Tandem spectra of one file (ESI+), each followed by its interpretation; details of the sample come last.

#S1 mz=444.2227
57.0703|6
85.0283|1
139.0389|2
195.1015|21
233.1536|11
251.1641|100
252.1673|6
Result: Ion C21H34NO9+, likely [M+NH4]+ of C21H30O9; structure open. Likely class: Organooxygen compounds. (p = 0.99). tR 4.6 min.
Chance of each structure for C21H30O9 [M+NH4]+: 0.09 CC(C)(C)c1cc(C(=O)OC2OC(C(=O)O)C(O)C(O)C2O)cc(C(C)(C)C)c1O (in silico); 0.03 CC(C)(C)c1cc(C(=O)O)cc(C(C)(C)C)c1OC1OC(C(=O)O)C(O)C(O)C1O (in silico); 0.88 not listed
Peak formulas, by exact mass: 57.0703 C4H9+; 195.1015 C11H15O3+; 233.1536 C15H21O2+; 251.1641 C15H23O3+ (loss of C6H11NO6)

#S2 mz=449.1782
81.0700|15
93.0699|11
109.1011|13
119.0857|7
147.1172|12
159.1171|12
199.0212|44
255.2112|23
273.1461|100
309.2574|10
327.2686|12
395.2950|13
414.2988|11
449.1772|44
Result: Ion C21H30NaO9+, likely [M+Na]+ of C21H30O9; structure open. (p = 0.96). tR 4.6 min.
Peak formulas, by exact mass: 81.0700 C6H9+; 93.0699 C7H9+; 109.1011 C8H13+; 119.0857 C9H11+; 147.1172 C11H15+; 159.1171 C12H15+; 199.0212 C6H8NaO6+; 273.1461 C15H22NaO3+ (loss of C6H8O6); 449.1772 C21H30NaO9+ (precursor)

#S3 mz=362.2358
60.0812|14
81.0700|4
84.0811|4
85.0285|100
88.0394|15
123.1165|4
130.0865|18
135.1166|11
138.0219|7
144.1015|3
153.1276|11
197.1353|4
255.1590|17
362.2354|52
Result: Best ion formula, uncertain: C18H36NO4S+. Likely class: Fatty Acyls. (p = 0.81). tR 4.6 min.
Chance of each structure for C18H36NO4S [M]+: 0.08 C[N+](C)(C)CC(CC(=O)O)OC(=O)CCCCCCCCCCS (in silico); 0.08 CSCCCCCCCCCC(=O)OC(CC(=O)O)C[N+](C)(C)C (in silico); 0.84 not listed
Peak formulas, by exact mass: 60.0812 C3H10N+; 84.0811 C5H10N+; 85.0285 C4H5O2+; 88.0394 C3H6NO2+; 123.1165 C9H15+; 130.0865 C6H12NO2+; 135.1166 C10H15+; 138.0219 C3H8NO3S+; 153.1276 C10H17O+; 197.1353 C12H21S+ (loss of C6H15NO4); 255.1590 C14H23O4+ (loss of C4H13NS); 362.2354 C18H36NO4S+ (precursor)

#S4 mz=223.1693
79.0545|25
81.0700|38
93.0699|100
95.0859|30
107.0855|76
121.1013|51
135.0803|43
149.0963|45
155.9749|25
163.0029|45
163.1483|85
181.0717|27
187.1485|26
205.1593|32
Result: Composition C14H23O2+; not identified further. (p = 1.00). tR 4.6 min.
Peak formulas, by exact mass: 79.0545 C6H7+ (loss of C8H16O2); 81.0700 C6H9+ (loss of C8H14O2); 93.0699 C7H9+ (loss of C7H14O2); 95.0859 C7H11+ (loss of C7H12O2); 107.0855 C8H11+ (loss of C6H12O2); 121.1013 C9H13+ (loss of C5H10O2); 135.0803 C9H11O+ (loss of C5H12O); 149.0963 C10H13O+ (loss of C4H10O); 163.1483 C12H19+ (loss of C2H4O2); 187.1485 C14H19+ (loss of 2 H2O); 205.1593 C14H21O+ (loss of H2O)

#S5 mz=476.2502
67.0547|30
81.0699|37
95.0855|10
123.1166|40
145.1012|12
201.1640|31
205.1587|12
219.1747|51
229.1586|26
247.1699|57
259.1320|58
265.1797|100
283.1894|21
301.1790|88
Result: Ion C22H38NO10+, likely [M+NH4]+ of C22H34O10; structure open. (p = 0.93). tR 4.6 min.
Peak formulas, by exact mass: 67.0547 C5H7+; 81.0699 C6H9+; 95.0855 C7H11+; 123.1166 C9H15+; 145.1012 C11H13+; 201.1640 C15H21+; 205.1587 C14H21O+; 219.1747 C15H23O+; 229.1586 C16H21O+; 247.1699 C16H23O2+; 259.1320 C16H19O3+; 265.1797 C16H25O3+; 283.1894 C16H27O4+ (loss of C6H11NO6); 301.1790 C19H25O3+ (loss of C3H13NO7)

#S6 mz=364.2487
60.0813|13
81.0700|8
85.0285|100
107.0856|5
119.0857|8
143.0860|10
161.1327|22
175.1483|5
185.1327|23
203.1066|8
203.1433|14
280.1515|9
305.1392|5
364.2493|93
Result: [M+H]+ of CAR 14:4, C21H33NO4 (rule-based lipid annotation). tR 4.7 min.
Peak formulas, by exact mass: 60.0813 C3H10N+; 81.0700 C6H9+; 85.0285 C4H5O2+; 107.0856 C8H11+; 119.0857 C9H11+; 143.0860 C11H11+; 161.1327 C12H17+; 175.1483 C13H19+ (loss of C8H15NO4); 185.1327 C14H17+ (loss of C7H17NO4); 203.1066 C13H15O2+ (loss of C8H19NO2); 203.1433 C14H19O+ (loss of C7H15NO3); 364.2493 C21H34NO4+ (precursor)

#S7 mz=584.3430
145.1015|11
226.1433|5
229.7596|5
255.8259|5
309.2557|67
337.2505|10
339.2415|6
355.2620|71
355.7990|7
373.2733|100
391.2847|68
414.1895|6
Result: Ion C30H50NO10+, likely [M+NH4]+ of C30H46O10; structure open. Likely class: Steroids and steroid derivatives. (p = 0.94). tR 4.7 min.
Peak formulas, by exact mass: 145.1015 C11H13+; 226.1433 C12H20NO3+; 355.2620 C24H35O2+; 373.2733 C24H37O3+; 391.2847 C24H39O4+ (loss of C6H11NO6)

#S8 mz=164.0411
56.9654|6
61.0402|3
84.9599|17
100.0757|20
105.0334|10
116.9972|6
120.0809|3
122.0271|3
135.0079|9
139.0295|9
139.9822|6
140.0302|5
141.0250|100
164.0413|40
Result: Unassigned. tR 4.7 min.

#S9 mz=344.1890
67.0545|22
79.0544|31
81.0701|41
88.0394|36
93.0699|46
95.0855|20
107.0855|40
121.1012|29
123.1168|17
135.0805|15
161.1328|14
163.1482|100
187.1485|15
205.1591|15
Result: Best ion formula, uncertain: C17H30NO4S+. (p = 0.88). tR 4.7 min.
Peak formulas, by exact mass: 67.0545 C5H7+; 79.0544 C6H7+; 81.0701 C6H9+; 88.0394 C3H6NO2+; 93.0699 C7H9+; 95.0855 C7H11+; 107.0855 C8H11+; 121.1012 C9H13+; 123.1168 C9H15+; 135.0805 C9H11O+; 161.1328 C12H17+ (loss of C5H13NO4S); 163.1482 C12H19+ (loss of C5H11NO4S); 187.1485 C14H19+ (loss of C3H11NO4S); 205.1591 C14H21O+ (loss of C3H9NO3S)

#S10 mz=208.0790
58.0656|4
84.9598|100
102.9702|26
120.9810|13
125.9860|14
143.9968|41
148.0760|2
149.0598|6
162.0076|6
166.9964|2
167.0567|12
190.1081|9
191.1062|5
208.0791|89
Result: No annotation. tR 4.7 min.

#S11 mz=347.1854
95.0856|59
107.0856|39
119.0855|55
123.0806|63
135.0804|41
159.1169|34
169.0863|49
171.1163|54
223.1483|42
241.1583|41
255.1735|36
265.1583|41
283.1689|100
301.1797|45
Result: Composition C20H27O5+; not identified further. (p = 1.00). tR 4.7 min.
Peak formulas, by exact mass: 95.0856 C7H11+; 107.0856 C8H11+; 119.0855 C9H11+; 123.0806 C8H11O+; 135.0804 C9H11O+; 159.1169 C12H15+ (loss of C8H12O5); 169.0863 C9H13O3+ (loss of C11H14O2); 171.1163 C13H15+ (loss of C7H12O5); 223.1483 C17H19+ (loss of C3H8O5); 241.1583 C17H21O+ (loss of C3H6O4); 255.1735 C18H23O+ (loss of C2H4O4); 265.1583 C19H21O+ (loss of CH6O4); 283.1689 C19H23O2+ (loss of CH2O2 + H2O); 301.1797 C19H25O3+ (loss of CH2O2)

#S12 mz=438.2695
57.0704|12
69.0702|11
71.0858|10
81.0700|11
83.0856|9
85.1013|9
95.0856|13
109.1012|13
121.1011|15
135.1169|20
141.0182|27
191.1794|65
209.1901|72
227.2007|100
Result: Ion C20H40NO9+, likely [M+NH4]+ of C20H36O9; structure open. Likely class: Fatty Acyls. (p = 0.99). tR 4.7 min.
Peak formulas, by exact mass: 57.0704 C4H9+; 69.0702 C5H9+; 71.0858 C5H11+; 81.0700 C6H9+; 83.0856 C6H11+; 85.1013 C6H13+; 95.0856 C7H11+; 109.1012 C8H13+; 121.1011 C9H13+; 135.1169 C10H15+; 141.0182 C6H5O4+; 191.1794 C14H23+; 209.1901 C14H25O+; 227.2007 C14H27O2+

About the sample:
Sample origin: Homo sapiens
Instrument: Q Exactive
Preparation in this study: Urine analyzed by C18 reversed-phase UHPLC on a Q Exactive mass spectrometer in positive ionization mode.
This injection: material: urine; method: C18 RP-UHPLC positive mode, Q Exactive; clinical group: type 1 diabetes
Dataset: SEED Grants - - Urine
Accession: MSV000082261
